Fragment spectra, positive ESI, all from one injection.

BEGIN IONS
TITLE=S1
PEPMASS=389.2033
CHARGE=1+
84.0442 64 C4H6NO+
86.0963 22 C5H12N+
129.0657 10 C5H9N2O2+
130.0497 27 C5H8NO3+
132.1017 20 C6H14NO2+
147.0762 8 C5H11N2O3+
167.0814 3
195.0762 9 C9H11N2O3+ loss of C7H18N2O4
212.1027 4
213.0868 7 C9H13N2O4+ loss of C7H16N2O3
223.0711 18
240.0976 20 C10H14N3O4+ loss of C6H15NO3
241.0816 44 C10H13N2O5+ loss of C6H16N2O2
258.1082 100 C10H16N3O5+ loss of C6H13NO2
END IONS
Ion C16H29N4O7+, likely [M+H]+ of C16H28N4O7; structure open. tR 1.6 min.
Possible structures for C16H28N4O7 [M+H]+ (probability): Glu-Gln-Leu, CC(C)CC(NC(=O)C(CCC(N)=O)NC(=O)C(N)CCC(=O)O)C(=O)O 13% | none of these 87%

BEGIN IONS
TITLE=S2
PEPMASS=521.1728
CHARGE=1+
84.0443 55 C4H6NO+
102.0548 36 C4H8NO2+
130.0497 28 C5H8NO3+
148.0603 21
148.0787 8
148.0837 8
182.0446 14 C8H8NO4+
195.0763 7 C9H11N2O3+
199.0711 13 C8H11N2O4+
213.0868 8 C9H13N2O4+
217.0816 47 C8H13N2O5+
241.0816 45 C10H13N2O5+
245.0765 59 C9H13N2O6+
259.0922 100 C10H15N2O6+
277.1027 54 C10H17N2O7+
374.1191 62 C14H20N3O9+ loss of C5H9NO4
503.1612 16 C19H27N4O12+ loss of H2O
521.1721 88 C19H29N4O13+ (precursor)
END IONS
Ion C19H29N4O13+, likely [M+H]+ of C19H28N4O13; structure open. tR 1.6 min.

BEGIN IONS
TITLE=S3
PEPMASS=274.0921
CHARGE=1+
68.0493 8 C4H6N+
70.0650 11 C4H8N+
81.0333 7 C5H5O+ loss of C6H11NO6
84.0442 45 C4H6NO+ loss of C7H10O6
97.0282 85 C5H5O2+ loss of C6H11NO5
109.0282 15 C6H5O2+ loss of C5H11NO5
114.0547 17 C5H8NO2+ loss of C6H8O5
127.0388 6 C6H7O3+ loss of C5H9NO4
130.0496 100 C5H8NO3+ loss of C6H8O4
142.0496 25 C6H8NO3+ loss of C5H8O4
154.0496 11 C7H8NO3+ loss of C4H8O4
159.0762 7
164.0703 14 C9H10NO2+ loss of C2H6O5
192.0652 24 C10H10NO3+ loss of CH6O4
226.0707 28 C10H12NO5+ loss of CH4O2
238.0707 74 C11H12NO5+ loss of 2 H2O
256.0813 30 C11H14NO6+ loss of H2O
274.0919 12 C11H16NO7+ (precursor)
END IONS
Ion formula C11H16NO7+; adduct and structure open. Class: Carboxylic acids and derivatives. tR 1.6 min.

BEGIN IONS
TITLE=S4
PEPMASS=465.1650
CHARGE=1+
82.0650 15 C5H8N+
84.0442 22 C4H6NO+
127.0864 87 C6H11N2O+
128.0897 32
134.0446 31 C4H8NO4+
148.0758 14
148.0809 19
148.0858 16
175.0898 54 C7H15N2OS+
176.0931 27
203.0846 37
204.0880 23
227.0660 14 C9H11N2O5+
245.0765 100 C9H13N2O6+
246.0799 86 C10H16NO4S+
263.0870 44 C9H15N2O7+
264.0904 45 C10H18NO5S+
333.1301 35
END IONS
Ion C17H29N4O9S+, likely [M+H]+ of C17H28N4O9S; structure open. Class: Polypeptides. tR 1.6 min.
Possible structures for C17H28N4O9S [M+H]+ (probability): CSCCC(NC(=O)C(C)N)C(=O)NC(CCC(=O)O)C(=O)NC(CC(=O)O)C(=O)O (in silico) 21% | none of these 79%

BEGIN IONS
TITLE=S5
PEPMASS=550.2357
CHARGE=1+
72.0806 63 C4H10N+
74.0599 12 C3H8NO+
129.0657 16 C5H9N2O2+
148.0763 12
148.0816 15
171.0763 17 C7H11N2O3+
189.0867 21 C7H13N2O4+
201.1232 13 C9H17N2O3+
217.0817 100 C8H13N2O5+
229.1180 29 C10H17N2O4+
235.0922 28 C8H15N2O6+
288.1552 11 C12H22N3O5+
316.1501 60 C13H22N3O6+
334.1606 16 C13H24N3O7+
417.1976 11 C17H29N4O8+ loss of C4H7NO4
445.1927 91 C18H29N4O9+ loss of C3H7NO3
532.2245 18 C21H34N5O11+ loss of H2O
550.2353 75 C21H36N5O12+ (precursor)
END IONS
Ion C21H36N5O12+, likely [M+H]+ of C21H35N5O12; structure open. Class: Carboxylic acids and derivatives. tR 1.6 min.
Possible structures for C21H35N5O12 [M+H]+ (probability): CC(C)C(NC(=O)C(CC(=O)O)NC(=O)C(N)C(C)O)C(=O)NC(CCC(=O)O)C(=O)NC(CO)C(=O)O (in silico) 11% | none of these 89%

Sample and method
Species: Escherichia coli
Mass spectrometer: Orbitrap Fusion Lumos
Preparation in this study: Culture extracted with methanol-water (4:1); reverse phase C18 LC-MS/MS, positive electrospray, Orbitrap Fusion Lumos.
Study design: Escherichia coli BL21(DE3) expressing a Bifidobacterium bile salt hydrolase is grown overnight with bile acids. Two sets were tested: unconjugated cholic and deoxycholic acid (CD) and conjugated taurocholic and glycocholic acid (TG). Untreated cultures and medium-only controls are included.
Sample metadata: bile acid set: unconjugated (CD); strain: BL21(DE3); method: C18 reverse phase, positive ESI, Orbitrap Fusion Lumos; extract: methanol-water (4:1); treatment: untreated; genotype: expressing Bifidobacterium bile salt hydrolase; material: bacterial culture
Project: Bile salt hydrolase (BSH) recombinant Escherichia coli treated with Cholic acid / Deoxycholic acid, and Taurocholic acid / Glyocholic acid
Keywords: Escherichia coli BL21 (DE3), Cholic Acid, Deoxycholic Acid, Taurochloric acid, Glyococholic acid, Bile salt hydrolase
